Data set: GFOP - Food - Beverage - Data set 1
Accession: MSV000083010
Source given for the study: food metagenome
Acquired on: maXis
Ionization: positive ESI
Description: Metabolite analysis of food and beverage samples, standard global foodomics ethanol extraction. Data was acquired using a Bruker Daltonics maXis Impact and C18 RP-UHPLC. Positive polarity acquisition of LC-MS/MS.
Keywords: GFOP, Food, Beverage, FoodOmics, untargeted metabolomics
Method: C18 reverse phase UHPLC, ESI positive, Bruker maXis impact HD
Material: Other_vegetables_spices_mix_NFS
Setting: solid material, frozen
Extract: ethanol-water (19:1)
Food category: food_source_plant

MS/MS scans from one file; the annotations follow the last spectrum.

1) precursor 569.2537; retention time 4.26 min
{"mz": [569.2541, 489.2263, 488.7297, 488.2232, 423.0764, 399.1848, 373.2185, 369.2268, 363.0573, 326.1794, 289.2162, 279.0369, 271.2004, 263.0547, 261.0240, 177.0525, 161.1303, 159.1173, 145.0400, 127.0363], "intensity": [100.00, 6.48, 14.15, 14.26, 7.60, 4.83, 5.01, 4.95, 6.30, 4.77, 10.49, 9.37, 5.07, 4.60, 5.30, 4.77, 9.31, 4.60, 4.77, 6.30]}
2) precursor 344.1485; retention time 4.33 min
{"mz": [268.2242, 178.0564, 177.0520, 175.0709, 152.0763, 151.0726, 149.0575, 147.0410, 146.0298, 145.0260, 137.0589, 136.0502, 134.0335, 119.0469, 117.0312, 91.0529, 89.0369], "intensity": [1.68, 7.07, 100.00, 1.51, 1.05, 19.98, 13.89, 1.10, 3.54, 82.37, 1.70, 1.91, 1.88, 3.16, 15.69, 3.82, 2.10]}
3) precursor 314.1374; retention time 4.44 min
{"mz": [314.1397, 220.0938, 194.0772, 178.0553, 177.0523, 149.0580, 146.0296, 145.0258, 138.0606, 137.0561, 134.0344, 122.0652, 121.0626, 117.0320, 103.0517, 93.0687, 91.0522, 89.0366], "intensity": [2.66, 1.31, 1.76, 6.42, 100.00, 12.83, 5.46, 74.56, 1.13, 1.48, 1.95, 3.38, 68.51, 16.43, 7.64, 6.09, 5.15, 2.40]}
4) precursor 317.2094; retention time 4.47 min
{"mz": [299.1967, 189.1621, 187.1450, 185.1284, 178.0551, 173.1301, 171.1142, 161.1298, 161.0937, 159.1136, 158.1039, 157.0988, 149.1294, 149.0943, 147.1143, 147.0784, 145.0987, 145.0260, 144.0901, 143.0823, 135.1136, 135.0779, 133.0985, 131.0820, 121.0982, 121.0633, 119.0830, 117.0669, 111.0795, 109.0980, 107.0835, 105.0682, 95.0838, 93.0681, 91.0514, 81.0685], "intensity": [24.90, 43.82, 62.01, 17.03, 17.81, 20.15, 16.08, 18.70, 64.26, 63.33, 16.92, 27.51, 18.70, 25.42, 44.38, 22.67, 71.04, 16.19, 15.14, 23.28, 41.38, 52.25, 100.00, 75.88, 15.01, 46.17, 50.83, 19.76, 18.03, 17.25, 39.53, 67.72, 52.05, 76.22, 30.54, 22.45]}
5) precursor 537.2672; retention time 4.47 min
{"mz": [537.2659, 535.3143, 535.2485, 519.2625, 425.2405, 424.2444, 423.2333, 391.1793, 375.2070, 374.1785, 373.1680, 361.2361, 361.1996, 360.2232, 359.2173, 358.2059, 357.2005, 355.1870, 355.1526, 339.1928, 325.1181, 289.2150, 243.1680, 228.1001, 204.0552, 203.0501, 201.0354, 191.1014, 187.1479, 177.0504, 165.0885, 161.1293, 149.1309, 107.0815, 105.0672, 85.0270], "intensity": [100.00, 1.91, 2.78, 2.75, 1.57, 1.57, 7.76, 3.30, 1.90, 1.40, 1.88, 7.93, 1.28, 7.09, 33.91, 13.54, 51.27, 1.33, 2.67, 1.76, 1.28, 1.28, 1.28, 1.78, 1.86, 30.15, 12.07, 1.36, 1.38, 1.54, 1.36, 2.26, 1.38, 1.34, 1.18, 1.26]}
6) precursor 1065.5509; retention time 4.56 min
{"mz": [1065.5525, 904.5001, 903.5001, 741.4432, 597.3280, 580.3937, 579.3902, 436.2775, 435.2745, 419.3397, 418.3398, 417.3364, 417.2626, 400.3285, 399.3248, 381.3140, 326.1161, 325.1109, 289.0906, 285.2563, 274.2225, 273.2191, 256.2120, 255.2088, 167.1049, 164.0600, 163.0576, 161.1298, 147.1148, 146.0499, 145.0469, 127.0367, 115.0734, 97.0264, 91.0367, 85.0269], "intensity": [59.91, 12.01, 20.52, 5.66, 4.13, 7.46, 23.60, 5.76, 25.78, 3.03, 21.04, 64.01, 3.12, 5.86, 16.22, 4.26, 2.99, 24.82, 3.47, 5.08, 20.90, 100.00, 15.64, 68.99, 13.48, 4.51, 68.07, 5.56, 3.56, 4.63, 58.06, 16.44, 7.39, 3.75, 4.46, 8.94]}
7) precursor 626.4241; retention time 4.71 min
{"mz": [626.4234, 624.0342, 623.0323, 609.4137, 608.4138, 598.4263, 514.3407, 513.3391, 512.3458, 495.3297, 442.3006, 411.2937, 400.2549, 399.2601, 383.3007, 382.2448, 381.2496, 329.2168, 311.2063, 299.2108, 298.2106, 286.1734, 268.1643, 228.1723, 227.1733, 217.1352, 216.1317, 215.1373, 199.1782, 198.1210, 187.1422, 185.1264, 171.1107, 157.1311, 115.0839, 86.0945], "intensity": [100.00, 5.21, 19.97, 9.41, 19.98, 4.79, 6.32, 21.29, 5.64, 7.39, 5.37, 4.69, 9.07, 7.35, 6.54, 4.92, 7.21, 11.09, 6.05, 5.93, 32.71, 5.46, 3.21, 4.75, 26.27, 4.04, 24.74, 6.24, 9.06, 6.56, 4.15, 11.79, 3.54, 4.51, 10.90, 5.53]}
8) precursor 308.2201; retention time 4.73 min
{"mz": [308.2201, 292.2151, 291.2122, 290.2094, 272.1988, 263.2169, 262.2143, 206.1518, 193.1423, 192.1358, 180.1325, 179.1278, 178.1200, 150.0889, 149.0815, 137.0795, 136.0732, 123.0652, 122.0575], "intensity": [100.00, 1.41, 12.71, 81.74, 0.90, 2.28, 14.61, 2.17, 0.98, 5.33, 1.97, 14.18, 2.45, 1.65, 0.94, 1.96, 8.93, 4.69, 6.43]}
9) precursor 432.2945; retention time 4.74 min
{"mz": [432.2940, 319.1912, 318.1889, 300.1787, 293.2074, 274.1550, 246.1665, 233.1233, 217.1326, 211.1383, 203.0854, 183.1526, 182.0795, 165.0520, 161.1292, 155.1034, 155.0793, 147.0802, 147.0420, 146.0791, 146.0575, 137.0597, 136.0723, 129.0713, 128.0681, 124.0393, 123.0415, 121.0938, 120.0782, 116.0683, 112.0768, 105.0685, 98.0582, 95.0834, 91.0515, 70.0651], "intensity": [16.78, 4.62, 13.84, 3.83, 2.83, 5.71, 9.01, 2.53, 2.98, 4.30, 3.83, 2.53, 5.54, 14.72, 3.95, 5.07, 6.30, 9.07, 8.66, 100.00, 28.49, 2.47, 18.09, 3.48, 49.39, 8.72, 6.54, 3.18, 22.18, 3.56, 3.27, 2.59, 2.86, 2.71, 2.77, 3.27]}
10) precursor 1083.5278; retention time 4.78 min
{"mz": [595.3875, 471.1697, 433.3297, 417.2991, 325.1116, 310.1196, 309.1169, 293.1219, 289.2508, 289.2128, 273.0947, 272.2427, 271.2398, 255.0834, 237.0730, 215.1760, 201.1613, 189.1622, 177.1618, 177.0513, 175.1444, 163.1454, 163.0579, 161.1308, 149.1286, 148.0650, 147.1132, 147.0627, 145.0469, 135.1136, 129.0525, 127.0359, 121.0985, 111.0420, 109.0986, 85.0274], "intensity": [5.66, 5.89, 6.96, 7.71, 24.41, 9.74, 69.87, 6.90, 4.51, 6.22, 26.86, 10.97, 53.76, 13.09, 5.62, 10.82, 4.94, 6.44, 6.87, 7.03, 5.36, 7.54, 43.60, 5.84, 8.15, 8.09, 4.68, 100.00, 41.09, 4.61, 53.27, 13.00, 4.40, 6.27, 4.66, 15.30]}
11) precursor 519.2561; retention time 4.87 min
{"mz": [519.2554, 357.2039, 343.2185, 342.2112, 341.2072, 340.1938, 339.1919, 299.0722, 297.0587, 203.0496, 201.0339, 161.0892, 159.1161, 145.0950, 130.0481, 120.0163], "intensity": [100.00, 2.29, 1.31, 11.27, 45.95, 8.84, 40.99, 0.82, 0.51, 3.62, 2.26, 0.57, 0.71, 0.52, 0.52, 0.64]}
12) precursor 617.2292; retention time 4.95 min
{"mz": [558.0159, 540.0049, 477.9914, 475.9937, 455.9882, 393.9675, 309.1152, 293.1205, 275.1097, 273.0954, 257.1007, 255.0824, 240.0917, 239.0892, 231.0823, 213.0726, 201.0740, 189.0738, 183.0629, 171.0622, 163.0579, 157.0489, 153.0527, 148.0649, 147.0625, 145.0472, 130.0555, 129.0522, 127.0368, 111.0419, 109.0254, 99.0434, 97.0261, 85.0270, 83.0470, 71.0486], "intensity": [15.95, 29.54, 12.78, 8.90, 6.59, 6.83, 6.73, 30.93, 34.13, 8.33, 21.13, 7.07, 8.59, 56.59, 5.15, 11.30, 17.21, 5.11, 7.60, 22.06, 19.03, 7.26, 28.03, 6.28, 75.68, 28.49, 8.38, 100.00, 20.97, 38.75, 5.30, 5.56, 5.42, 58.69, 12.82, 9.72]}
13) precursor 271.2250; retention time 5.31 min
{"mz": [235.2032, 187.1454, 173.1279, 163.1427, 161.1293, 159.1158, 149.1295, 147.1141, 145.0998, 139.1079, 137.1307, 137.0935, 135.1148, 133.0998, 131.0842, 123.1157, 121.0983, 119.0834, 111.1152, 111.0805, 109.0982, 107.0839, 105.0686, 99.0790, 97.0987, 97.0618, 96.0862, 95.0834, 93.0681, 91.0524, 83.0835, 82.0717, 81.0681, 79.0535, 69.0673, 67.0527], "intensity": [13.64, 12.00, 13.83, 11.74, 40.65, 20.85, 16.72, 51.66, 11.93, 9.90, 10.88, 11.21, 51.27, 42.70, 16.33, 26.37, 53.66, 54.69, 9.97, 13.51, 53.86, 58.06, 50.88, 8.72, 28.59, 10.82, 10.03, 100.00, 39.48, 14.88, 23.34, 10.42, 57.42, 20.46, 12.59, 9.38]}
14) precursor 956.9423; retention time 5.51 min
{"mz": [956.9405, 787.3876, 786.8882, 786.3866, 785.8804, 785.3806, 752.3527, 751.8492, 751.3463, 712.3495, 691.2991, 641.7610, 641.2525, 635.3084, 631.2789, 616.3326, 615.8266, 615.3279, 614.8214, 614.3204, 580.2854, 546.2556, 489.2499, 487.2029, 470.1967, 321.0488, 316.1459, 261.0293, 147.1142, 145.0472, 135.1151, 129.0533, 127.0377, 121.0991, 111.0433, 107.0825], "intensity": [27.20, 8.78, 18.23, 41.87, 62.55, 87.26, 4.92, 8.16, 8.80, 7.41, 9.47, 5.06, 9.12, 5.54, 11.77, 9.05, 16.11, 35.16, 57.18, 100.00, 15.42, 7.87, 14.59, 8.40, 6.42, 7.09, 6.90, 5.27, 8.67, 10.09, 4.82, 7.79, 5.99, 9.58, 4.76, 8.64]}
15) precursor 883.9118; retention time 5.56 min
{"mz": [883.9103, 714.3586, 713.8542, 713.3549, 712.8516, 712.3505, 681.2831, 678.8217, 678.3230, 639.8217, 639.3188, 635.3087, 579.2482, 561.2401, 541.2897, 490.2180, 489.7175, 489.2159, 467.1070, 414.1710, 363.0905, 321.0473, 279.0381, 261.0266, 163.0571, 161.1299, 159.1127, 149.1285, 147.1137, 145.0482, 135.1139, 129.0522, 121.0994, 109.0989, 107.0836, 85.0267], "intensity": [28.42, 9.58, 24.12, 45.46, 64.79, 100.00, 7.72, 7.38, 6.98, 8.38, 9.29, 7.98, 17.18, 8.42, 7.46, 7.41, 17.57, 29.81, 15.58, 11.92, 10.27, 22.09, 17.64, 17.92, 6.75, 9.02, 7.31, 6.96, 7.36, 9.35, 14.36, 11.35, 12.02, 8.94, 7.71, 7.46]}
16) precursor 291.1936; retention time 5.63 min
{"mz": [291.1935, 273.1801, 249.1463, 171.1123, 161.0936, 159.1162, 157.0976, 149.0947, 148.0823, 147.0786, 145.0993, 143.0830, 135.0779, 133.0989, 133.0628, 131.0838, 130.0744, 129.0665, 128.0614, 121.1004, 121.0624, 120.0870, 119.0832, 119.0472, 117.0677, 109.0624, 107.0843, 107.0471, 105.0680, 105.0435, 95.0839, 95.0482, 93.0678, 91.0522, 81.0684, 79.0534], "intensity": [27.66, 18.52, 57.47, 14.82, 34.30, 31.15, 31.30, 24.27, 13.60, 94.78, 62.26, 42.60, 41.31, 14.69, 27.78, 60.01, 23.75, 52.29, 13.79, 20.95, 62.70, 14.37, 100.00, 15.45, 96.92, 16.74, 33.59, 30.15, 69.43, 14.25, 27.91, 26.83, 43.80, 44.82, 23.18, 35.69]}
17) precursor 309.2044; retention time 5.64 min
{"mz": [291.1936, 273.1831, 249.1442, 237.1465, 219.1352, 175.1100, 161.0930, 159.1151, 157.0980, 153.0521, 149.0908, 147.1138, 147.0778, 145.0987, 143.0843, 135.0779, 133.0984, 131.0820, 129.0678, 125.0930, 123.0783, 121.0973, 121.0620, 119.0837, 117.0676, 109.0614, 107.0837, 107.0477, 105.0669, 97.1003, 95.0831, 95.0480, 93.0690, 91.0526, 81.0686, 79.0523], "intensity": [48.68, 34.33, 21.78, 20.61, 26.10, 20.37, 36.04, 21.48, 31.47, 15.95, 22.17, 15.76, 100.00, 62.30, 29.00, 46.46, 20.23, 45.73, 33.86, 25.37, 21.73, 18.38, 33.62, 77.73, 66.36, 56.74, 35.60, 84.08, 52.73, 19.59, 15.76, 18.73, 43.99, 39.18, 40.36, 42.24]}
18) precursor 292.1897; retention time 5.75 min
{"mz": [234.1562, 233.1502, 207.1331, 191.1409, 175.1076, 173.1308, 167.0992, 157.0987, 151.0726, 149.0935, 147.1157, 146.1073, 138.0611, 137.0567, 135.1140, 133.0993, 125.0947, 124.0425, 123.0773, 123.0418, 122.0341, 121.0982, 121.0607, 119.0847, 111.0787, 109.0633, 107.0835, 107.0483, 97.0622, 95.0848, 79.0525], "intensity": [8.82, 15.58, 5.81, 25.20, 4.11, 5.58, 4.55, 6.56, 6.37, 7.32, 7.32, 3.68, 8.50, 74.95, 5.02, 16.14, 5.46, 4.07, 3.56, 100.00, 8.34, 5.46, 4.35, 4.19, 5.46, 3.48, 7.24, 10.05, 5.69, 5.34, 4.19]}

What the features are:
1 (569.2537): No annotation.
2 (344.1485): [M+H]+ of n-feruloyl-3-methoxytyramine (C19H21NO5); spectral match. COc1cc(C=CC(O)=NCCc2ccc(O)c(OC)c2)ccc1O. Belongs to Phenylpropanoids and polyketides > Cinnamic acids and derivatives.
Peak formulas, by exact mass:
  177.0520 C10H9O3+ (loss of C9H13NO2)
  151.0726 C9H11O2+ (loss of C10H11NO3)
  149.0575 C9H9O2+ (loss of C10H13NO3)
  145.0260 C9H5O2+ (loss of C10H17NO3)
  119.0469 C8H7O+
  117.0312 C8H5O+
3 (314.1374): feruloyltyramine, C18H19NO4, [M+H]+, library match (level 2). SMILES COc1cc(C=CC(=O)NCCc2ccc(O)cc2)ccc1O.
Peak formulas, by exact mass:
  177.0523 C10H9O3+ feruloyl acylium
  149.0580 C9H9O2+ from *C=Cc1ccc(O)c(OC)c1
  145.0258 C9H5O2+ (loss of C9H15NO2)
  121.0626 C8H9O+ from *CCc1ccc(O)cc1
  117.0320 C8H5O+ (loss of C10H15NO3)
  103.0517 C8H7+
  93.0687 C7H9+
  91.0522 C7H7+ benzyl/tropylium
  89.0366 C7H5+
4 (317.2094): Ion formula C20H29O3+; adduct and structure open. Class: Prenol lipids. Confidence 1.00.
Peak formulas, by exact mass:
  299.1967 C20H27O2+ (loss of H2O)
  189.1621 C14H21+ (loss of C6H8O3)
  187.1450 C14H19+ (loss of C6H10O3)
  173.1301 C13H17+ (loss of C7H12O3)
  171.1142 C13H15+ (loss of C7H14O3)
  161.1298 C12H17+ (loss of C8H12O3)
  161.0937 C11H13O+ (loss of C9H16O2)
  157.0988 C12H13+ (loss of C8H16O3)
  149.0943 C10H13O+ (loss of C10H16O2)
  147.1143 C11H15+ (loss of C9H14O3)
  147.0784 C10H11O+ (loss of C10H18O2)
  145.0987 C11H13+ (loss of C9H16O3)
  145.0260 C9H5O2+ (loss of C11H24O)
  135.0779 C9H11O+ (loss of C11H18O2)
  133.0985 C10H13+ (loss of C10H16O3)
  121.0633 C8H9O+ (loss of C12H20O2)
  119.0830 C9H11+ (loss of C11H18O3)
  111.0795 C7H11O+
  107.0835 C8H11+
  105.0682 C8H9+
  95.0838 C7H11+
  93.0681 C7H9+
  81.0685 C6H9+
Structure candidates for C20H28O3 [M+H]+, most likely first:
  CC1CCC2(C)C(CCC3OC32C)C1(C)CC(=O)c1ccoc1 8%
  C=CC1(C)CC2CCC3C(C)(C(=O)O)CCCC3(C)C2=CC1=O 7%
  CC1=CC(=O)OC1CC1(C)C(C)CCC2(C)C(C=O)=CCCC21 5%
  hydroxyretinoate, CC(C=CC1=C(C)C(O)CCC1(C)C)=CC=CC(C)=CC(=O)O 3%
  something else 77%
5 (537.2672): Ion C26H42NaO10+, likely [M+Na]+ of C26H42O10; structure open. Confidence 0.92.
Peak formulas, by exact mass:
  537.2659 precursor
  361.2361 C22H33O4+ (loss of C4H9NaO6)
  357.2005 C20H30NaO4+ (loss of C6H12O6)
  203.0501 C6H12NaO6+
  201.0354 C6H10NaO6+
6 (1065.5509): Not annotated.
7 (626.4241): Ion C30H56N7O7+, likely [M+H]+ of C30H55N7O7; structure open.
Peak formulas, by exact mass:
  626.4234 precursor
  598.4263 C29H56N7O6+ (loss of CO)
  512.3458 C24H46N7O5+ (loss of C6H10O2)
  442.3006 C21H40N5O5+ (loss of C9H16N2O2)
  411.2937 C21H39N4O4+
  400.2549 C18H34N5O5+
  399.2601 C19H35N4O5+
  382.2448 C18H32N5O4+
  381.2496 C19H33N4O4+
  299.2108 C19H27N2O+
  298.2106 C15H28N3O3+
  228.1723 C16H22N+
  227.1733 C12H23N2O2+
  216.1317 C9H18N3O3+
  215.1373 C10H19N2O3+
  199.1782 C11H23N2O+
  198.1210 C9H16N3O2+
  187.1422 C9H19N2O2+
  185.1264 C9H17N2O2+
  171.1107 C8H15N2O2+
  157.1311 C8H17N2O+
  86.0945 C5H12N+
8 (308.2201): Ion C18H30NO3+, likely [M+H]+ of C18H29NO3; structure open.
Peak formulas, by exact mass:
  308.2201 precursor
  290.2094 C18H28NO2+ (loss of H2O)
  262.2143 C17H28NO+ (loss of CH2O2)
  192.1358 C12H18NO+ (loss of C6H12O2)
  136.0732 C8H10NO+ (loss of C10H20O2)
  122.0575 C7H8NO+ (loss of C11H22O2)
9 (432.2945): Unassigned.
10 (1083.5278): Ion formula C50H83O25+; adduct and structure open. Confidence 0.99.
Peak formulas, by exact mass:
  433.3297 C27H45O4+
  417.2991 C26H41O4+
  325.1116 C12H21O10+
  309.1169 C12H21O9+
  293.1219 C12H21O8+
  289.2508 C20H33O+
  289.2128 C19H29O2+
  273.0947 C12H17O7+
  271.2398 C20H31+
  255.0834 C12H15O6+
  237.0730 C12H13O5+
  215.1760 C16H23+
  201.1613 C15H21+
  189.1622 C14H21+
  177.1618 C13H21+
  177.0513 C10H9O3+
  163.1454 C12H19+
  163.0579 C6H11O5+
  161.1308 C12H17+
  147.0627 C6H11O4+
  145.0469 C6H9O4+
  129.0525 C6H9O3+
  121.0985 C9H13+
  111.0420 C6H7O2+
  109.0986 C8H13+
  85.0274 C4H5O2+
11 (519.2561): Ion C26H40NaO9+, likely [M+Na]+ of C26H40O9; structure open.
Peak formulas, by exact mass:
  519.2554 precursor
  357.2039 C22H29O4+ (loss of C4H11NaO5)
  339.1919 C20H28NaO3+ (loss of C6H12O6)
  203.0496 C6H12NaO6+
  201.0339 C6H10NaO6+
12 (617.2292): Ion formula C24H41O18+; adduct and structure open.
Peak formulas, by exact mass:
  309.1152 C12H21O9+
  293.1205 C12H21O8+
  275.1097 C12H19O7+
  273.0954 C12H17O7+
  257.1007 C12H17O6+
  255.0824 C12H15O6+
  239.0892 C12H15O5+
  231.0823 C10H15O6+
  213.0726 C10H13O5+
  201.0740 C9H13O5+
  189.0738 C8H13O5+
  183.0629 C9H11O4+
  171.0622 C8H11O4+
  163.0579 C6H11O5+
  157.0489 C7H9O4+
  153.0527 C8H9O3+
  147.0625 C6H11O4+
  145.0472 C6H9O4+
  129.0522 C6H9O3+
  127.0368 C6H7O3+
  111.0419 C6H7O2+
  99.0434 C5H7O2+
  97.0261 C5H5O2+
  85.0270 C4H5O2+
  83.0470 C5H7O+
  71.0486 C4H7O+
13 (271.2250): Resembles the [M+H]+ spectrum of 11-deoxy Prostaglandin F1-beta (CCCCCC(O)C=CC1CCC(O)C1CCCCCCC(=O)O, m/z 341.2686); the precursor differs by -C4H6O. Formula C16H30O3, [M+H]+. The link is tentative.
Peak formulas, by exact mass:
  235.2032 C16H27O+ (loss of 2 H2O)
  149.1295 C11H17+ (loss of C5H14O3)
  147.1141 C11H15+ (loss of C5H16O3)
  137.1307 C10H17+ (loss of C6H14O3)
  135.1148 C10H15+ (loss of C6H16O3)
  133.0998 C10H13+ (loss of C6H18O3)
  131.0842 C10H11+ (loss of C6H20O3)
  123.1157 C9H15+ (loss of C7H16O3)
  119.0834 C9H11+ (loss of C7H20O3)
  107.0839 C8H11+ (loss of C8H20O3)
  105.0686 C8H9+ (loss of C8H22O3)
  97.0987 C7H13+ (loss of C9H18O3)
  95.0834 C7H11+ (loss of C9H20O3)
  93.0681 C7H9+ (loss of C9H22O3)
  91.0524 C7H7+ (loss of C9H24O3)
  83.0835 C6H11+ (loss of C10H20O3)
  81.0681 C6H9+ (loss of C10H22O3)
  79.0535 C6H7+ (loss of C10H24O3)
  67.0527 C5H7+
14 (956.9423): No annotation.
15 (883.9118): Not annotated.
16 (291.1936): Level 3: related to the [M+H]+ ion of 9-hydroxy-1,4a-dimethyl-7-propan-2-yl-2,3,4,9,10,10a-hexahydrophenanthrene-1-carboxylic acid, CC(C)c1ccc2c(c1)C(O)CC1C(C)(C(=O)O)CCCC21C, with -C2H2 (-26.0157 Da). Ion C18H27O3+, neutral C18H26O3. Treat the relationship as a lead only. Co-elutes with 17, which gives this ion as a fragment: possibly formed in the source.
Peak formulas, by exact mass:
  291.1935 precursor
  161.0936 C11H13O+ (loss of C7H14O2)
  159.1162 C12H15+ (loss of C6H12O3)
  149.0947 C10H13O+ (loss of C8H14O2)
  147.0786 C10H11O+ (loss of C8H16O2)
  145.0993 C11H13+ (loss of C7H14O3)
  143.0830 C11H11+ (loss of C7H16O3)
  135.0779 C9H11O+ (loss of C9H16O2)
  133.0989 C10H13+ (loss of C8H14O3)
  133.0628 C9H9O+ (loss of C9H18O2)
  131.0838 C10H11+ (loss of C8H16O3)
  121.1004 C9H13+ (loss of C9H14O3)
  121.0624 C8H9O+ (loss of C10H18O2)
  119.0832 C9H11+ (loss of C9H16O3)
  119.0472 C8H7O+ (loss of C10H20O2)
  117.0677 C9H9+ (loss of C9H18O3)
  109.0624 C7H9O+ (loss of C11H18O2)
  107.0843 C8H11+ (loss of C10H16O3)
  107.0471 C7H7O+ (loss of C11H20O2)
  105.0680 C8H9+ (loss of C10H18O3)
  95.0839 C7H11+ (loss of C11H16O3)
  95.0482 C6H7O+ (loss of C12H20O2)
  93.0678 C7H9+ (loss of C11H18O3)
  91.0522 C7H7+
  81.0684 C6H9+
  79.0534 C6H7+
17 (309.2044): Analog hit: FA 18:4+1O | CCC=CCC1C(=O)C=CC1CCCCCCCC(=O)O | [M+H-H2O]+ | delta +34.0055 | +H2O2. Ion formula C18H29O4+. Treat the relationship as a lead only.
Peak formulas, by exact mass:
  291.1936 C18H27O3+ (loss of H2O)
  273.1831 C18H25O2+ (loss of 2 H2O)
  219.1352 C14H19O2+ (loss of C4H10O2)
  161.0930 C11H13O+ (loss of C7H16O3)
  159.1151 C12H15+ (loss of C6H14O4)
  147.0778 C10H11O+ (loss of C8H18O3)
  145.0987 C11H13+ (loss of C7H16O4)
  143.0843 C11H11+ (loss of C7H18O4)
  135.0779 C9H11O+ (loss of C9H18O3)
  133.0984 C10H13+ (loss of C8H16O4)
  129.0678 C10H9+ (loss of C8H20O4)
  123.0783 C8H11O+ (loss of C10H18O3)
  119.0837 C9H11+ (loss of C9H18O4)
  117.0676 C9H9+ (loss of C9H20O4)
  107.0837 C8H11+
  107.0477 C7H7O+
  95.0831 C7H11+
  95.0480 C6H7O+
  93.0690 C7H9+
  91.0526 C7H7+
  81.0686 C6H9+
  79.0523 C6H7+
18 (292.1897): Ion formula C17H26NO3+; adduct and structure open.
Peak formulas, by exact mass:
  233.1502 C15H21O2+ (loss of C2H5NO)
  191.1409 C13H19O+ (loss of C4H7NO2)
  173.1308 C13H17+ (loss of C4H9NO3)
  157.0987 C12H13+ (loss of C5H13NO3)
  151.0726 C9H11O2+ (loss of C8H15NO)
  149.0935 C10H13O+ (loss of C7H13NO2)
  147.1157 C11H15+ (loss of C6H11NO3)
  135.1140 C10H15+ (loss of C7H11NO3)
  133.0993 C10H13+ (loss of C7H13NO3)
  125.0947 C8H13O+ (loss of C9H13NO2)
  123.0418 C7H7O2+ (loss of C10H19NO)
  119.0847 C9H11+ (loss of C8H15NO3)
  111.0787 C7H11O+ (loss of C10H15NO2)
  107.0835 C8H11+ (loss of C9H15NO3)
  107.0483 C7H7O+ (loss of C10H19NO2)
  95.0848 C7H11+ (loss of C10H15NO3)
  79.0525 C6H7+
